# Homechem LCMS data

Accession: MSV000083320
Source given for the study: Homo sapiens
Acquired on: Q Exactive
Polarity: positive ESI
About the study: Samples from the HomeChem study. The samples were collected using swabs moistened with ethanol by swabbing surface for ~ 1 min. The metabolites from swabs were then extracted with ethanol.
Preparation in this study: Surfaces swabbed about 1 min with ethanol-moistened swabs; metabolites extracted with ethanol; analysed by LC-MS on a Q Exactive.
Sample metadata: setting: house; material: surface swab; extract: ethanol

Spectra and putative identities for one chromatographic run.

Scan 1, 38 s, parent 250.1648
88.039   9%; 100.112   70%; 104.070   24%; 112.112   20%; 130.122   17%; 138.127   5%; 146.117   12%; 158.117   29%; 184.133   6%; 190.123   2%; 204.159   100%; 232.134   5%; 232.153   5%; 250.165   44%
C11H24NO5+; most likely C11H23NO5 as [M+H]+. No structure assigned. Likely class: Carboxylic acids and derivatives.
Candidates for C11H23NO5 [M+H]+, with the chance of each: 0.09 CCCCCC(NCC(O)C(O)CO)C(=O)O (in silico); 0.03 CCCCCC(NC(CO)(CO)CO)C(=O)O (in silico); 0.88 none of these
Annotated peaks: 250.165 C11H24NO5+ precursor; 204.159 C10H22NO3+; 184.133 C10H18NO2+; 158.117 C8H16NO2+; 146.117 C7H16NO2+; 138.127 C9H16N+; 130.122 C7H16NO+; 112.112 C7H14N+; 104.070 C4H10NO2+; 100.112 C6H14N+; 88.039 C3H6NO2+

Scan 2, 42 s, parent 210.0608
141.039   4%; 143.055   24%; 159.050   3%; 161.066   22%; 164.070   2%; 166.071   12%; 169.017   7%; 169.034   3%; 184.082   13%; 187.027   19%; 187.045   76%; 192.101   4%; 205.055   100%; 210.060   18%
Unknown.

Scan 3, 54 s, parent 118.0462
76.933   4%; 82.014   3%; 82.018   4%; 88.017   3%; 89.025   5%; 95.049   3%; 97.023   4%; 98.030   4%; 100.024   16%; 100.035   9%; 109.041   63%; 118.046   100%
No annotation.

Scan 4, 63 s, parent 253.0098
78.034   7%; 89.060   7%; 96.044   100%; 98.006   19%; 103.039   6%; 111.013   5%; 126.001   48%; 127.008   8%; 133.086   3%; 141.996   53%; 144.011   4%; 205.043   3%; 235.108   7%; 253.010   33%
C10H8N2O2S2, [M+H]+: Dipyrithione or an isomer (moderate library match). [O-][n+]1ccccc1SSc1cccc[n+]1[O-].
Annotated peaks: 253.010 C10H9N2O2S2+ precursor; 205.043 C10H9N2OS+; 141.996 C5H4NO2S+; 126.001 C5H4NOS+; 96.044 C5H6NO+; 78.034 C5H4N+

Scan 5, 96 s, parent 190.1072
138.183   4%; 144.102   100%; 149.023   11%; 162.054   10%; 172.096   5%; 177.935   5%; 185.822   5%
The ion is C8H16NO4+.
Annotated peaks: 172.096 C8H14NO3+; 144.102 C7H14NO2+

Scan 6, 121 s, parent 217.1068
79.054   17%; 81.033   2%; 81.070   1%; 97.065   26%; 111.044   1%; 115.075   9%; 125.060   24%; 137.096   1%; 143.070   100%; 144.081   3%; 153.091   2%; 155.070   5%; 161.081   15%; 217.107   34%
C10H17O5+; most likely C10H16O5 as [M+H]+. No structure assigned.
Annotated peaks: 217.107 C10H17O5+ precursor; 161.081 C7H13O4+; 155.070 C8H11O3+; 143.070 C7H11O3+; 125.060 C7H9O2+; 115.075 C6H11O2+; 97.065 C6H9O+; 79.054 C6H7+

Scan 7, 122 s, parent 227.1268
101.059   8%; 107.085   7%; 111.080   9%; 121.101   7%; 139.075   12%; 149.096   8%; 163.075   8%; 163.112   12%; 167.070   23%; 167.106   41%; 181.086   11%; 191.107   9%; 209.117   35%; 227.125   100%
Unknown.

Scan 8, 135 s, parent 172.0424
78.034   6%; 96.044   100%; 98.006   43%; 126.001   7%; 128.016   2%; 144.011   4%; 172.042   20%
C7H10NO2S+; most likely C7H9NO2S as [M+H]+. No structure assigned.
Candidates for C7H9NO2S [M+H]+, with the chance of each: 0.14 2-ethylsulfonylpyridine, CCS(=O)(=O)c1ccccn1; 0.04 4-ethenyl-2-ethyl-1-oxo-1,2-thiazol-3-one, C=CC1=CS(=O)N(CC)C1=O; 0.04 2-ethylsulfinyl-1-oxidopyridin-1-ium, CCS(=O)c1cccc[n+]1[O-]; 0.78 none of these
Annotated peaks: 172.042 C7H10NO2S+ precursor; 144.011 C5H6NO2S+; 126.001 C5H4NOS+; 98.006 C4H4NS+; 96.044 C5H6NO+; 78.034 C5H4N+

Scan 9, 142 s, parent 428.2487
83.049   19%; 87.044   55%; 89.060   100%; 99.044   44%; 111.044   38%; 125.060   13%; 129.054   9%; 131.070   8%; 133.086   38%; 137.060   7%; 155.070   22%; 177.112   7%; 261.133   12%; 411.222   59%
C18H38NO10+; most likely C18H34O10 as [M+NH4]+. No structure assigned.
Annotated peaks: 411.222 C18H35O10+; 177.112 C8H17O4+; 155.070 C8H11O3+; 137.060 C8H9O2+; 133.086 C6H13O3+; 131.070 C6H11O3+; 129.054 C6H9O3+; 125.060 C7H9O2+; 111.044 C6H7O2+; 99.044 C5H7O2+; 89.060 C4H9O2+; 87.044 C4H7O2+; 83.049 C5H7O+

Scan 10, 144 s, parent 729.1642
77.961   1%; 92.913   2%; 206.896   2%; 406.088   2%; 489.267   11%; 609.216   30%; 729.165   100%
Not annotated.

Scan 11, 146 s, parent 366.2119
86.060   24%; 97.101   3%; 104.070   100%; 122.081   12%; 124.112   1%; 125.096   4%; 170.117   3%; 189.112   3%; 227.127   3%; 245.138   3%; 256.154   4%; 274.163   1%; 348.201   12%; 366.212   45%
The ion is C16H32NO8+.
Annotated peaks: 366.212 C16H32NO8+ precursor; 348.201 C16H30NO7+; 125.096 C8H13O+; 122.081 C4H12NO3+; 104.070 C4H10NO2+; 86.060 C4H8NO+

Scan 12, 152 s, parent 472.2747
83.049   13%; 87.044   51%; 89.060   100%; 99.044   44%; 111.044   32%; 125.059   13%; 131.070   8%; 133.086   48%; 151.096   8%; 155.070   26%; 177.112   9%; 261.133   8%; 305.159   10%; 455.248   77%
C20H42NO11+; most likely C20H38O11 as [M+NH4]+. No structure assigned.
Candidates for C20H38O11 [M+NH4]+, with the chance of each: 0.12 OCCOCCOCCOCCOC1COC2C(OCCOCCOCCO)COC12 (in silico); 0.03 OCCOCCOCCOCCOC=COC=COCCOCCOCCOCCO (in silico); 0.85 none of these
Annotated peaks: 455.248 C20H39O11+; 177.112 C8H17O4+; 155.070 C8H11O3+; 151.096 C6H15O4+; 133.086 C6H13O3+; 131.070 C6H11O3+; 125.059 C7H9O2+; 111.044 C6H7O2+; 99.044 C5H7O2+; 89.060 C4H9O2+; 87.044 C4H7O2+; 83.049 C5H7O+

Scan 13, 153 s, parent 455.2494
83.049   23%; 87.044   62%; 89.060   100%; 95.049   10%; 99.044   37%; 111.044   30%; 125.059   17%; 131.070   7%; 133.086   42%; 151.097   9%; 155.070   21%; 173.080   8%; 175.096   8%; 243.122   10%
The ion is C20H39O11+.
Annotated peaks: 243.122 C12H19O5+; 175.096 C8H15O4+; 173.080 C8H13O4+; 155.070 C8H11O3+; 151.097 C6H15O4+; 133.086 C6H13O3+; 131.070 C6H11O3+; 125.059 C7H9O2+; 111.044 C6H7O2+; 99.044 C5H7O2+; 95.049 C6H7O+; 89.060 C4H9O2+; 87.044 C4H7O2+; 83.049 C5H7O+

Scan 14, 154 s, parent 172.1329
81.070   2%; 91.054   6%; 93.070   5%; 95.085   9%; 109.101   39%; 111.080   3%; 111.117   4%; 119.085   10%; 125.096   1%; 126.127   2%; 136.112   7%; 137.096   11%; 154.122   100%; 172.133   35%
C9H17NO2, seen as [M+H]+. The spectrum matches gabapentin, NCC1(CC(=O)O)CCCCC1 (MSI level 2). Regioisomers cannot be ruled out by MS2.
Annotated peaks: 172.133 C9H18NO2+ precursor; 154.122 C9H16NO+; 137.096 C9H13O+; 136.112 C9H14N+; 126.127 C8H16N+; 119.085 C9H11+; 109.101 C8H13+; 95.085 C7H11+; 93.070 C7H9+; 91.054 C7H7+; 81.070 C6H9+

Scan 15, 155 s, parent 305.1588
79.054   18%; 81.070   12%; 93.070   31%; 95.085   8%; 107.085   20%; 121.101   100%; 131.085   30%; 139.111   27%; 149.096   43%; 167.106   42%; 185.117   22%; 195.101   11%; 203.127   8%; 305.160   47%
C14H25O7+; most likely C14H24O7 as [M+H]+. No structure assigned.
Annotated peaks: 305.160 C14H25O7+ precursor; 203.127 C10H19O4+; 195.101 C11H15O3+; 185.117 C10H17O3+; 167.106 C10H15O2+; 149.096 C10H13O+; 139.111 C9H15O+; 131.085 C10H11+; 121.101 C9H13+; 107.085 C8H11+; 95.085 C7H11+; 93.070 C7H9+; 81.070 C6H9+; 79.054 C6H7+

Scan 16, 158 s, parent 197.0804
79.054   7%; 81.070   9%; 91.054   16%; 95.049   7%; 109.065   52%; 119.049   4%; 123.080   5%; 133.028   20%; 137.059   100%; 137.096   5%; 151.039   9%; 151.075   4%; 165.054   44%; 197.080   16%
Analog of 1-(2-hydroxy-4,6-dimethoxyphenyl)-2-methoxyethan-1-one (COCC(=O)c1c(O)cc(OC)cc1OC); mass difference -30.0106, -CH2O. Likely C10H12O4, observed as [M+H]+. The link is tentative.
Annotated peaks: 197.080 C10H13O4+ precursor; 165.054 C9H9O3+; 151.075 C9H11O2+; 151.039 C8H7O3+; 137.059 C8H9O2+; 133.028 C8H5O2+; 109.065 C7H9O+; 95.049 C6H7O+; 91.054 C7H7+; 81.070 C6H9+; 79.054 C6H7+

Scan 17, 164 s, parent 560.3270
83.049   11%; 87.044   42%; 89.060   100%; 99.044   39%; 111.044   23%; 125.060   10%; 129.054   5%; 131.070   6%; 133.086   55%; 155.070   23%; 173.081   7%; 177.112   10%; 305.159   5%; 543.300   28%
C24H50NO13+; most likely C24H46O13 as [M+NH4]+. No structure assigned.
Annotated peaks: 543.300 C24H47O13+; 305.159 C14H25O7+; 177.112 C8H17O4+; 173.081 C8H13O4+; 155.070 C8H11O3+; 133.086 C6H13O3+; 131.070 C6H11O3+; 129.054 C6H9O3+; 125.060 C7H9O2+; 111.044 C6H7O2+; 99.044 C5H7O2+; 89.060 C4H9O2+; 87.044 C4H7O2+; 83.049 C5H7O+

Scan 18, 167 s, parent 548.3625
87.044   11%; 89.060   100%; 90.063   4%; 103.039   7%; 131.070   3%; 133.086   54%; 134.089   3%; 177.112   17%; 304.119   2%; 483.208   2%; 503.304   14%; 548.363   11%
C24H54NO12+; most likely C24H50O12 as [M+NH4]+. No structure assigned.
Candidates for C24H50O12 [M+NH4]+, with the chance of each: 0.13 CCOCCOCCOCCOCCOCCOCCOCCOCCOCCOCCOCCO (in silico); 0.87 none of these
Annotated peaks: 548.363 C24H54NO12+ precursor; 503.304 C22H47O12+; 177.112 C8H17O4+; 133.086 C6H13O3+; 103.039 C4H7O3+; 89.060 C4H9O2+; 87.044 C4H7O2+

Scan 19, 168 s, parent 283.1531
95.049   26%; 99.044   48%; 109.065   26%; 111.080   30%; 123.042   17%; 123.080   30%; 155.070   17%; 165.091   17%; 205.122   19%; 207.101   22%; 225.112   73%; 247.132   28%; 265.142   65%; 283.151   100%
Not annotated.

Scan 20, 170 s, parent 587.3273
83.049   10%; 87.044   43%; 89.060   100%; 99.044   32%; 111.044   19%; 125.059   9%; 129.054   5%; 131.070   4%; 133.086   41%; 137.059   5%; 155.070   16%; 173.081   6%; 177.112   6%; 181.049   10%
The ion is C26H51O14+.
Annotated peaks: 181.049 C9H9O4+; 177.112 C8H17O4+; 173.081 C8H13O4+; 155.070 C8H11O3+; 137.059 C8H9O2+; 133.086 C6H13O3+; 129.054 C6H9O3+; 125.059 C7H9O2+; 111.044 C6H7O2+; 99.044 C5H7O2+; 89.060 C4H9O2+; 87.044 C4H7O2+; 83.049 C5H7O+

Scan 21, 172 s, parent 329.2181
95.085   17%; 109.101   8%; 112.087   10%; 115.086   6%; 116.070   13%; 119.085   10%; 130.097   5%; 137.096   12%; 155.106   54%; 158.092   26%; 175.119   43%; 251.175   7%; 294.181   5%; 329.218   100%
C15H29N4O4+; most likely C15H28N4O4 as [M+H]+. No structure assigned. Likely class: Carboxylic acids and derivatives.
Annotated peaks: 329.218 C15H29N4O4+ precursor; 294.181 C15H24N3O3+; 251.175 C14H23N2O2+; 175.119 C6H15N4O2+; 158.092 C6H12N3O2+; 155.106 C9H15O2+; 137.096 C9H13O+; 130.097 C5H12N3O+; 119.085 C9H11+; 116.070 C5H10NO2+; 115.086 C5H11N2O+; 112.087 C5H10N3+; 109.101 C8H13+; 95.085 C7H11+

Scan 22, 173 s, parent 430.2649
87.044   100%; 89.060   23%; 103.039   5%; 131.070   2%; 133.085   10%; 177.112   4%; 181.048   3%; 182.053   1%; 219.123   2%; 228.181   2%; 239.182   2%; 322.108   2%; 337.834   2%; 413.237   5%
C18H40NO10+; most likely C18H36O10 as [M+NH4]+. No structure assigned.
Candidates for C18H36O10 [M+NH4]+, with the chance of each: 0.19 CC(=O)OCCOCCOCCOCCOCCOCCOCCOCCO (in silico); 0.04 OCCOCCOCCOC=COCCOCCOCCOCCOCCO; 0.77 none of these
Annotated peaks: 413.237 C18H37O10+; 133.085 C6H13O3+; 103.039 C4H7O3+; 89.060 C4H9O2+; 87.044 C4H7O2+

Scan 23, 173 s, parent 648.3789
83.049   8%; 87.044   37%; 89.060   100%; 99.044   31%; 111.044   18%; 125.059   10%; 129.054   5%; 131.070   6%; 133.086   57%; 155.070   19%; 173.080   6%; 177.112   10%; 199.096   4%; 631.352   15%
C28H58NO15+; most likely C28H54O15 as [M+NH4]+. No structure assigned.
Candidates for C28H54O15 [M+NH4]+, with the chance of each: 0.14 OCCOCCOCCOCCOCCOCCOC1COC2C(OCCOCCOCCOCCOCCO)COC12 (in silico); 0.86 none of these
Annotated peaks: 631.352 C28H55O15+; 199.096 C10H15O4+; 177.112 C8H17O4+; 173.080 C8H13O4+; 155.070 C8H11O3+; 133.086 C6H13O3+; 131.070 C6H11O3+; 129.054 C6H9O3+; 125.059 C7H9O2+; 111.044 C6H7O2+; 99.044 C5H7O2+; 89.060 C4H9O2+; 87.044 C4H7O2+; 83.049 C5H7O+

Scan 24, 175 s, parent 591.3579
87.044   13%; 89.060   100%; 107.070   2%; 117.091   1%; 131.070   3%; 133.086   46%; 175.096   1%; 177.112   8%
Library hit: HO-PEG13-OH; C26H54O14; [M+H]+; OCCOCCOCCOCCOCCOCCOCCOCCOCCOCCOCCOCCOCCO. A positional isomer or stereoisomer could give the same spectrum.
Annotated peaks: 177.112 C8H17O4+ (piece *CCOCCOCCOCCO); 175.096 C8H15O4+; 133.086 C6H13O3+ (piece *CCOCCOCCO); 131.070 C6H11O3+; 117.091 C6H13O2+; 89.060 C4H9O2+ (piece *CCOCCO); 87.044 C4H7O2+

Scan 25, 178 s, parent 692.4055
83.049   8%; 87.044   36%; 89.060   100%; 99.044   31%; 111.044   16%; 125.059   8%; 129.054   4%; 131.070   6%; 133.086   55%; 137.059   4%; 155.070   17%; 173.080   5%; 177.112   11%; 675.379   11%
C30H62NO16+; most likely C30H58O16 as [M+NH4]+. No structure assigned.
Annotated peaks: 675.379 C30H59O16+; 177.112 C8H17O4+; 173.080 C8H13O4+; 155.070 C8H11O3+; 137.059 C8H9O2+; 133.086 C6H13O3+; 131.070 C6H11O3+; 129.054 C6H9O3+; 125.059 C7H9O2+; 111.044 C6H7O2+; 99.044 C5H7O2+; 89.060 C4H9O2+; 87.044 C4H7O2+; 83.049 C5H7O+

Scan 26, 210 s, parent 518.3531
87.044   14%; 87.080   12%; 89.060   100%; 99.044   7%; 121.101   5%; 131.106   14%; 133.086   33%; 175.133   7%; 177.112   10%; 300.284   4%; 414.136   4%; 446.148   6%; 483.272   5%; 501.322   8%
C23H52NO11+; most likely C23H48O11 as [M+NH4]+. No structure assigned.
Candidates for C23H48O11 [M+NH4]+, with the chance of each: 0.22 CCCOCCOCCOCCOCCOCCOCCOCCOCCOCCOCCO; 0.18 CC(C)OCCOCCOCCOCCOCCOCCOCCOCCOCCOCCO; 0.60 none of these
Annotated peaks: 177.112 C8H17O4+; 175.133 C9H19O3+; 133.086 C6H13O3+; 131.106 C7H15O2+; 121.101 C9H13+; 99.044 C5H7O2+; 89.060 C4H9O2+; 87.080 C5H11O+; 87.044 C4H7O2+

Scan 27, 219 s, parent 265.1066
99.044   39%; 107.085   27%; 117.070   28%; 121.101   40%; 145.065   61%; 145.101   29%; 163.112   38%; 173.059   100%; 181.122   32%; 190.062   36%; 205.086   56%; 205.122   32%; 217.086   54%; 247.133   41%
The ion is C14H17O5+.
Annotated peaks: 217.086 C13H13O3+; 205.086 C12H13O3+; 190.062 C11H10O3+•; 181.122 C11H17O2+; 173.059 C11H9O2+; 163.112 C11H15O+; 145.101 C11H13+; 145.065 C10H9O+; 121.101 C9H13+; 117.070 C9H9+; 107.085 C8H11+; 99.044 C5H7O2+

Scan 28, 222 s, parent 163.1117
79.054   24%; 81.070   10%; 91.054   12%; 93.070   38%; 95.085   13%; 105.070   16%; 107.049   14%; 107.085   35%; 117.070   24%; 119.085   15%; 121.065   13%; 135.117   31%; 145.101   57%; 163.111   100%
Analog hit: Dihydrojasmonic Acid | CCCCCC1C(=O)CCC1CC(=O)O | [M+H-2H2O]+ | delta -14.0157 | -CH2. Ion formula C11H15O+. The link is tentative. Co-elutes with 27, which gives this ion as a fragment: possibly formed in the source.
Annotated peaks: 163.111 C11H15O+ precursor; 145.101 C11H13+; 135.117 C10H15+; 121.065 C8H9O+; 119.085 C9H11+; 117.070 C9H9+; 107.085 C8H11+; 107.049 C7H7O+; 105.070 C8H9+; 95.085 C7H11+; 93.070 C7H9+; 91.054 C7H7+; 81.070 C6H9+; 79.054 C6H7+

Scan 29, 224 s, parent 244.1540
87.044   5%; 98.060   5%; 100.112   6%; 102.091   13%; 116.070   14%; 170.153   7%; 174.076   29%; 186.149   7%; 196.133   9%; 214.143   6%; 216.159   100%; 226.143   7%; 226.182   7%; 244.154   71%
The ion is C12H22NO4+.
Annotated peaks: 244.154 C12H22NO4+ precursor; 226.143 C12H20NO3+; 216.159 C11H22NO3+; 214.143 C11H20NO3+; 196.133 C11H18NO2+; 186.149 C10H20NO2+; 174.076 C7H12NO4+; 170.153 C10H20NO+; 116.070 C5H10NO2+; 102.091 C5H12NO+; 100.112 C6H14N+; 98.060 C5H8NO+; 87.044 C4H7O2+

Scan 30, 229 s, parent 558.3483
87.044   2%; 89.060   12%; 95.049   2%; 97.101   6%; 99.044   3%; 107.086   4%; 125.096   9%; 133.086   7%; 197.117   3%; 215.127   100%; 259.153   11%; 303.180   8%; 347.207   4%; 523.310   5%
C25H52NO12+; most likely C25H48O12 as [M+NH4]+. No structure assigned.
Candidates for C25H48O12 [M+NH4]+, with the chance of each: 0.13 O=C(O)CCCCCCCC(=O)OCCOCCOCCOCCOCCOCCOCCOCCO (in silico); 0.09 O=C(CCCCCCCC(=O)OCCOCCOCCOCCO)OCCOCCOCCOCCO (in silico); 0.78 none of these
Annotated peaks: 523.310 C25H47O11+; 303.180 C15H27O6+; 259.153 C13H23O5+; 215.127 C11H19O4+; 133.086 C6H13O3+; 125.096 C8H13O+; 97.101 C7H13+; 89.060 C4H9O2+

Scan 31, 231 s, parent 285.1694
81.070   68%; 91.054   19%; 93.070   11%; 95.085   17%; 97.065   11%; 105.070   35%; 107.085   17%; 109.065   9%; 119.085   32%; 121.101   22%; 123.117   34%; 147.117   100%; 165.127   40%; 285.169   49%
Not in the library, but it fragments like FA 12:2;O2 offset by +56.0262 = +C3H4O. That gives C15H24O5 ([M+H]+). Treat the relationship as a lead only.
Annotated peaks: 285.169 C15H25O5+ precursor; 165.127 C11H17O+; 147.117 C11H15+; 123.117 C9H15+; 121.101 C9H13+; 119.085 C9H11+; 109.065 C7H9O+; 107.085 C8H11+; 105.070 C8H9+; 97.065 C6H9O+; 95.085 C7H11+; 93.070 C7H9+; 91.054 C7H7+; 81.070 C6H9+

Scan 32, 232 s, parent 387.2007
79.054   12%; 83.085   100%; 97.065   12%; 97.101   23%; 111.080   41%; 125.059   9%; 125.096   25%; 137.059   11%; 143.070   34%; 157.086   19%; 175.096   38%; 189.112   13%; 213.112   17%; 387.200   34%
Best ion formula, uncertain: C19H31O8+.
Annotated peaks: 387.200 C19H31O8+ precursor; 213.112 C11H17O4+; 189.112 C9H17O4+; 175.096 C8H15O4+; 157.086 C8H13O3+; 143.070 C7H11O3+; 137.059 C8H9O2+; 125.096 C8H13O+; 125.059 C7H9O2+; 111.080 C7H11O+; 97.101 C7H13+; 97.065 C6H9O+; 83.085 C6H11+; 79.054 C6H7+

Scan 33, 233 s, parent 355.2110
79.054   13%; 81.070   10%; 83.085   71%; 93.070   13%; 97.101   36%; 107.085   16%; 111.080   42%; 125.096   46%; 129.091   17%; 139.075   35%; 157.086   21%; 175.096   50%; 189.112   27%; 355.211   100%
Best ion formula, uncertain: C19H31O6+.
Annotated peaks: 355.211 C19H31O6+ precursor; 189.112 C9H17O4+; 175.096 C8H15O4+; 157.086 C8H13O3+; 139.075 C8H11O2+; 129.091 C7H13O2+; 125.096 C8H13O+; 111.080 C7H11O+; 107.085 C8H11+; 97.101 C7H13+; 93.070 C7H9+; 83.085 C6H11+; 81.070 C6H9+; 79.054 C6H7+
